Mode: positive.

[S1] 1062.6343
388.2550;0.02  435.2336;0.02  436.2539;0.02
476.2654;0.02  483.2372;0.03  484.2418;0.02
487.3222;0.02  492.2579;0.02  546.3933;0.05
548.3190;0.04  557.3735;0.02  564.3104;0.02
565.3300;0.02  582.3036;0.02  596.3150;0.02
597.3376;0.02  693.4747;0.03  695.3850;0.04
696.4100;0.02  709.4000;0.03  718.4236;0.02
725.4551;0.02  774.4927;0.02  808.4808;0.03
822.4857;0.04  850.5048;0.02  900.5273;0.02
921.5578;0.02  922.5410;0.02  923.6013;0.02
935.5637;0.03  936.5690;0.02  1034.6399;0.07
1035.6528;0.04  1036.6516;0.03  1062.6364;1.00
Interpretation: Not annotated. tR 327 s.

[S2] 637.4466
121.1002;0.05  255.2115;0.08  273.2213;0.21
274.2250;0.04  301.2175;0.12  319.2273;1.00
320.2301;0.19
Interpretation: Composition C40H61O6+; not identified further. tR 251 s.
Peaks:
- 121.1002 C9H13+
- 255.2115 C19H27+
- 273.2213 C19H29O+
- 319.2273 C20H31O3+

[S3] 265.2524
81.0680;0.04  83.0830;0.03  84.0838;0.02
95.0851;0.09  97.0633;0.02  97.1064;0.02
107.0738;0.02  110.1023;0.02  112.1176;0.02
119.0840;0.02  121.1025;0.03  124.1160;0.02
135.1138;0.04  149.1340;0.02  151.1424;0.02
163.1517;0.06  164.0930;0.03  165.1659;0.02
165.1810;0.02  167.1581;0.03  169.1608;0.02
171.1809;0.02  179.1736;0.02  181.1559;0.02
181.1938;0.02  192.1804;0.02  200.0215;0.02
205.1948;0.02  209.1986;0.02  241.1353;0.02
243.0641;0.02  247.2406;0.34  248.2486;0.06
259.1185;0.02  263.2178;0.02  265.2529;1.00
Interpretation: Composition C18H33O+; not identified further. tR 331 s.
Peaks:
- 95.0851 C7H11+
- 97.0633 C6H9O+
- 119.0840 C9H11+
- 181.1938 C13H25+
- 205.1948 C15H25+
- 247.2406 C18H31+
- 265.2529 precursor

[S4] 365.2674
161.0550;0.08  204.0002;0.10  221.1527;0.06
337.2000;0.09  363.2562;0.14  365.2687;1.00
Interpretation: Unassigned. tR 304 s.

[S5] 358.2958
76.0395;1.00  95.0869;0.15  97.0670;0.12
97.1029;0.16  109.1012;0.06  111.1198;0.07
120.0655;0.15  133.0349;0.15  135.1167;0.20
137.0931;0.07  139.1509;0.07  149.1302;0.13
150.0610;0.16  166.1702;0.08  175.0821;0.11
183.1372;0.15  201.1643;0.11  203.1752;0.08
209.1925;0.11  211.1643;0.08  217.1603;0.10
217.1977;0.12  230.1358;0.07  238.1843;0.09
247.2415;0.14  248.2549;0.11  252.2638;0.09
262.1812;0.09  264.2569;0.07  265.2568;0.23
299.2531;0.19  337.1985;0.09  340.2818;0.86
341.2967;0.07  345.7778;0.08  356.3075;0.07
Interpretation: Composition C20H40NO4+; not identified further. Likely class: Carboxylic acids and derivatives. tR 344 s.
Peaks:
- 76.0395 C2H6NO2+
- 109.1012 C8H13+
- 120.0655 C4H10NO3+
- 135.1167 C10H15+
- 183.1372 C11H19O2+
- 247.2415 C18H31+
- 340.2818 C20H38NO3+

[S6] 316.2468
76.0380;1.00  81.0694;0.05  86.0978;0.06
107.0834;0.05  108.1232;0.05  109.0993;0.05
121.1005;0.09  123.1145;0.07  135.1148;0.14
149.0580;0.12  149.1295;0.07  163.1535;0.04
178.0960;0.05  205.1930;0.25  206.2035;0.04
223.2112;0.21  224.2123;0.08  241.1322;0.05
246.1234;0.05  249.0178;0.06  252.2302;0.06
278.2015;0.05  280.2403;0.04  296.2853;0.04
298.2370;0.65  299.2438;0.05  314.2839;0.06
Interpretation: Composition C17H34NO4+; not identified further. Likely class: Carboxylic acids and derivatives. tR 276 s.
Peaks:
- 76.0380 C2H6NO2+
- 81.0694 C6H9+
- 121.1005 C9H13+
- 149.0580 C9H9O2+
- 205.1930 C15H25+
- 252.2302 C16H30NO+
- 298.2370 C17H32NO3+

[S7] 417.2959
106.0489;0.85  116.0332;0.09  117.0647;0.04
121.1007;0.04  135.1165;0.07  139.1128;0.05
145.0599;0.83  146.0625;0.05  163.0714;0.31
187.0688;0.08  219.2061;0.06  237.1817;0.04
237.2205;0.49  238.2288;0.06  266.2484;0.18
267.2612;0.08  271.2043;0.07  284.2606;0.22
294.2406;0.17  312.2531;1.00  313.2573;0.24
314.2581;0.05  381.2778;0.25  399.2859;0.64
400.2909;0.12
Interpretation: Ion C21H41N2O6+, likely [M+H]+ of C21H40N2O6; structure open. Likely class: Carboxylic acids and derivatives. tR 273 s.
Peaks:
- 106.0489 C3H8NO3+
- 116.0332 C4H6NO3+
- 117.0647 C4H9N2O2+
- 121.1007 C9H13+
- 135.1165 C10H15+
- 145.0599 C5H9N2O3+
- 163.0714 C5H11N2O4+
- 219.2061 C11H27N2O2+
- 237.1817 C10H25N2O4+
- 237.2205 C16H29O+
- 266.2484 C17H32NO+
- 271.2043 C19H27O+
- 294.2406 C18H32NO2+
- 312.2531 C18H34NO3+
- 399.2859 C21H39N2O5+
Candidates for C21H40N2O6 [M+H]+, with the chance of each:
- CCCCCCCCCCCCCC(O)CC(=O)NCC(=O)NC(CO)C(=O)O (in silico), p=15%
- CC(C)CCCCCCCCCCC(O)CC(=O)NCC(=O)NC(CO)C(=O)O (in silico), p=6%
- none of these, p=79%

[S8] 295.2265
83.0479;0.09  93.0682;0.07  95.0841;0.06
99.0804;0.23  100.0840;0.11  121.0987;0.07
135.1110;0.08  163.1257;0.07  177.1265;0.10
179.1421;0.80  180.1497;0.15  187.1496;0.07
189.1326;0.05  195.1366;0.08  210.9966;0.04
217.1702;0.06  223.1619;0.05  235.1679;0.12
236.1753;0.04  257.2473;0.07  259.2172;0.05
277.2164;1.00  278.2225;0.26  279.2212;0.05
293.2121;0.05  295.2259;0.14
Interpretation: Ion C18H31O3+, likely [M+H]+ of C18H30O3; structure open. tR 298 s.
Peaks:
- 83.0479 C5H7O+
- 95.0841 C7H11+
- 99.0804 C6H11O+
- 177.1265 C12H17O+
- 179.1421 C12H19O+
- 195.1366 C12H19O2+
- 235.1679 C15H23O2+
- 277.2164 C18H29O2+
- 295.2259 precursor

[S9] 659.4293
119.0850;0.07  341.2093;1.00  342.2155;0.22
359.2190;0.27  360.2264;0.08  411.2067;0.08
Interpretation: Composition C40H60NaO6+; not identified further. tR 251 s.
Peaks:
- 119.0850 C9H11+

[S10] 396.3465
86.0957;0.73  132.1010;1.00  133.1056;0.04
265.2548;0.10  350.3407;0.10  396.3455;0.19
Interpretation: Lipid FA 18:1 amide of leucine (C24H45NO3, [M+H]+), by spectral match. Class: N-acyl amide. tR 420 s.
Peaks:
- 86.0957 C5H12N+
- 132.1010 C6H14NO2+
- 350.3407 C23H44NO+
- 396.3455 precursor

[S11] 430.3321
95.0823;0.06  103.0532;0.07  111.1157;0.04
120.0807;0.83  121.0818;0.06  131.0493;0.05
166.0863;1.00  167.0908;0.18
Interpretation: Ion C27H44NO3+, likely [M+H]+ of C27H43NO3; structure open. Likely class: Carboxylic acids and derivatives. tR 417 s.
Peaks:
- 103.0532 C8H7+
- 111.1157 C8H15+
- 120.0807 C8H10N+
- 131.0493 C9H7O+
- 166.0863 C9H12NO2+

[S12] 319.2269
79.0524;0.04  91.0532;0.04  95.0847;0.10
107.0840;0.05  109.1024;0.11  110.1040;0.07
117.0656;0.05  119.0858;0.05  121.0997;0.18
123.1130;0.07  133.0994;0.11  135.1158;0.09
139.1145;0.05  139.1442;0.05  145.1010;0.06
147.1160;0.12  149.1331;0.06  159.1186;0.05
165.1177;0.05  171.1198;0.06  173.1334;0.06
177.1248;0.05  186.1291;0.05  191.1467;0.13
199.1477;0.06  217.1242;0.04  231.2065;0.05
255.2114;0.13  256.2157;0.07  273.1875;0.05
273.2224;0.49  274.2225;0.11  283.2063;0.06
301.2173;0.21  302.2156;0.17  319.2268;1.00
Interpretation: Composition C20H31O3+; not identified further. Likely class: Prenol lipids. tR 251 s.
Peaks:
- 91.0532 C7H7+
- 95.0847 C7H11+
- 107.0840 C8H11+
- 119.0858 C9H11+
- 121.0997 C9H13+
- 135.1158 C10H15+
- 145.1010 C11H13+
- 147.1160 C11H15+
- 149.1331 C11H17+
- 199.1477 C15H19+
- 255.2114 C19H27+
- 273.2224 C19H29O+
- 283.2063 C20H27O+
- 301.2173 C20H29O2+
- 319.2268 precursor

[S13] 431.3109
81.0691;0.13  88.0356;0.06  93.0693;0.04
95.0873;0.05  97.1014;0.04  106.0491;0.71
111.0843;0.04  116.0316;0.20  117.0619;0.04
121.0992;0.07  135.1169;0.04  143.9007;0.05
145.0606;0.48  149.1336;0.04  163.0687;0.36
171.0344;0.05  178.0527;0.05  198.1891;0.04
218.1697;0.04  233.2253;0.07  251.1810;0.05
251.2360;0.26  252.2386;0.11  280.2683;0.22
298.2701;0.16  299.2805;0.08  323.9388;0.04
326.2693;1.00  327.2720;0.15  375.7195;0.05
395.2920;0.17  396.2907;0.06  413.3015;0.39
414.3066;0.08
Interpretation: Ion C22H43N2O6+, likely [M+H]+ of C22H42N2O6; structure open. Likely class: Carboxylic acids and derivatives. tR 294 s.
Peaks:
- 81.0691 C6H9+
- 93.0693 C7H9+
- 97.1014 C7H13+
- 106.0491 C3H8NO3+
- 135.1169 C10H15+
- 145.0606 C5H9N2O3+
- 233.2253 C17H29+
- 251.2360 C17H31O+
- 326.2693 C19H36NO3+
- 395.2920 C22H39N2O4+
- 413.3015 C22H41N2O5+
Candidates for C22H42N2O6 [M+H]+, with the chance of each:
- N-3-hydroxy-13-methyl-hexadecanoyl glycyl-serine, CC(C)CCCCCCCCCCCC(O)CC(=O)NCC(=O)NC(CO)C(=O)O, p=46%
- CCCCCCCCCCCCCCC(O)CC(=O)NCC(=O)NC(CO)C(=O)O (in silico), p=4%
- none of these, p=50%

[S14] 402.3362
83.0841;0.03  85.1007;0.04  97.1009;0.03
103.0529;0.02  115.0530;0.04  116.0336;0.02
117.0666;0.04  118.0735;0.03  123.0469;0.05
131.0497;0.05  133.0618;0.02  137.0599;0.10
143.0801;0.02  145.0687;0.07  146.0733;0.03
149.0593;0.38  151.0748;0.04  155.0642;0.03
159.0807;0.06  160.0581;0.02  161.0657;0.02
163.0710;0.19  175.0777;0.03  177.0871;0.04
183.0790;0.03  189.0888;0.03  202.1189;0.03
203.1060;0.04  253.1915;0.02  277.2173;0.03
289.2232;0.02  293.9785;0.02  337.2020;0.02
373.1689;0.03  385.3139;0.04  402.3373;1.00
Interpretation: Composition C26H44NO2+; not identified further. tR 304 s.
Peaks:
- 83.0841 C6H11+
- 85.1007 C6H13+
- 97.1009 C7H13+
- 103.0529 C8H7+
- 115.0530 C9H7+
- 131.0497 C9H7O+
- 137.0599 C8H9O2+
- 149.0593 C9H9O2+
- 151.0748 C9H11O2+
- 159.0807 C11H11O+
- 183.0790 C13H11O+
- 203.1060 C13H15O2+
- 277.2173 C18H29O2+
- 402.3373 precursor

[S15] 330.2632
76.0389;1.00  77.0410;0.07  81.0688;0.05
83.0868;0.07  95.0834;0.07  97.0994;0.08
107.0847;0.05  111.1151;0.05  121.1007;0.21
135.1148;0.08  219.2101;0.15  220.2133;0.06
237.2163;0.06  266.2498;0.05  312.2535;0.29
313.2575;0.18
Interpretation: [M+H]+ of 3-hydroxyhexadecanoyl glycine (C18H35NO4); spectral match. CCCCCCCCCCCCCC(O)CC(=O)NCC(=O)O Branching and double-bond position are not determined by this spectrum. Class: Carboxylic acids and derivatives. tR 300 s.
Peaks:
- 76.0389 C2H6NO2+
- 81.0688 C6H9+
- 107.0847 C8H11+
- 121.1007 C9H13+
- 219.2101 C16H27+
- 312.2535 C18H34NO3+

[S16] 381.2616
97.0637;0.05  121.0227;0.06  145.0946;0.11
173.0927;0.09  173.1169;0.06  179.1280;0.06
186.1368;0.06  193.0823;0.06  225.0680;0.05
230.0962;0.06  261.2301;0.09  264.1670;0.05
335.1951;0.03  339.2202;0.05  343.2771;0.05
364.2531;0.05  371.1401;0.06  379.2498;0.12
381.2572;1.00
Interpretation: Unknown. tR 267 s.

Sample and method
Species: Homo sapiens
Instrument: maXis
Extract: methanol-water (1:1)
Material: feces
Method: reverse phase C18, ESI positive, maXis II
Clinical group: healthy
Dataset: twin study
Tags: fecal, NAFLD, twins
Repository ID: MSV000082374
